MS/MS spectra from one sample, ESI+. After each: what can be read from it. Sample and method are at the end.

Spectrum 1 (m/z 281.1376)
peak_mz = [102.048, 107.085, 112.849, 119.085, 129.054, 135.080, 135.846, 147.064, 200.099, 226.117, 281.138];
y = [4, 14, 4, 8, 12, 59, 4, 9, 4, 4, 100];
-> Ion formula C15H21O5+; adduct and structure open. It comes off at 169 s. CE 25.
Peak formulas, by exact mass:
- 107.085 = C8H11+
- 119.085 = C9H11+
- 129.054 = C6H9O3+
- 135.080 = C9H11O+
- 147.064 = C6H11O4+
- 281.138 = precursor
Chance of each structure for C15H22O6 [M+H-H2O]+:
- Cc1ccc(C2OC(CO)C(O)C(C(O)CO)O2)cc1C, p=0.10
- Cc1ccc(C2OCC(O)C(C(O)C(O)CO)O2)cc1C, p=0.05
- something else, p=0.85

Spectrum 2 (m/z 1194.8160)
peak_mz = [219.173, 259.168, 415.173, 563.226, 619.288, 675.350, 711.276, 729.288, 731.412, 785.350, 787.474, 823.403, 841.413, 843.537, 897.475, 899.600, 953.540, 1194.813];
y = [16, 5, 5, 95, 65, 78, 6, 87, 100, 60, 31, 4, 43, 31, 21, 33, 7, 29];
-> Best structure, with high confidence: Antioxidant 1010, CC(C)(C)c1cc(CCC(=O)OCC(COC(=O)CCc2cc(C(C)(C)C)c(O)c(C(C)(C)C)c2)(COC(=O)CCc2cc(C(C)(C)C)c(O)c(C(C)(C)C)c2)COC(=O)CCc2cc(C(C)(C)C)c(O)c(C(C)(C)C)c2)cc(C(C)(C)C)c1O (C73H108O12, [M+NH4]+). It comes off at 1121 s. CE 25.
Peak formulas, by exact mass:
- 219.173 = C15H23O+
- 259.168 = C17H23O2+
- 415.173 = C23H27O7+
- 675.350 = C40H51O9+
- 729.288 = C41H45O12+
- 731.412 = C44H59O9+
- 785.350 = C45H53O12+
- 787.474 = C48H67O9+
- 841.413 = C49H61O12+
- 843.537 = C52H75O9+
- 897.475 = C53H69O12+
- 899.600 = C56H83O9+
- 1194.813 = precursor

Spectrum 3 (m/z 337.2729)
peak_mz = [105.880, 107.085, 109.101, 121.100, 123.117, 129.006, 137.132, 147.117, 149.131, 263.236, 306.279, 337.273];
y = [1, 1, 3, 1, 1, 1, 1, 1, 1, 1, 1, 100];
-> Ion formula C21H37O3+; adduct and structure open. It comes off at 1238 s. CE 25.
Peak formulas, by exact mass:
- 107.085 = C8H11+
- 109.101 = C8H13+
- 121.100 = C9H13+
- 123.117 = C9H15+
- 137.132 = C10H17+
- 147.117 = C11H15+
- 149.131 = C11H17+
- 263.236 = C18H31O+
- 337.273 = precursor

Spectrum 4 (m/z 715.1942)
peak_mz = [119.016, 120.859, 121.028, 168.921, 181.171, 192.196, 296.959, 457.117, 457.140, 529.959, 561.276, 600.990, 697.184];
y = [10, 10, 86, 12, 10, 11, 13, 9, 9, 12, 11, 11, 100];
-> Level 4: C32H34BrF3N8O3 | [M+H]+. It comes off at 934 s. CE 25.
Peak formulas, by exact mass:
- 457.117 = C22H28BrF2O3+
- 561.276 = C31H35F2N6O2+
- 697.184 = C32H33BrF3N8O2+

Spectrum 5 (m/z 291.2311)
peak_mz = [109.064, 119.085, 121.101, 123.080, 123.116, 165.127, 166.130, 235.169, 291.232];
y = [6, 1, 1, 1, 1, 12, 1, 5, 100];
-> Ion formula C19H31O2+; adduct and structure open. It comes off at 1115 s. CE 25.
Peak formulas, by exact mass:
- 109.064 = C7H9O+
- 119.085 = C9H11+
- 121.101 = C9H13+
- 123.080 = C8H11O+
- 123.116 = C9H15+
- 165.127 = C11H17O+
- 235.169 = C15H23O2+
- 291.232 = precursor

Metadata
Sample origin: Hevea pauciflora
Acquired on: Thermo LTQ XL
Material: latex
Method: positive mode, reversed phase C18
Run details: sample source: Latex; species: H. pauciflora; chromatography: Reversed phase; CERI L-column3 C18 Metal-Free column (100 x 2mm, 2µm)
Dataset: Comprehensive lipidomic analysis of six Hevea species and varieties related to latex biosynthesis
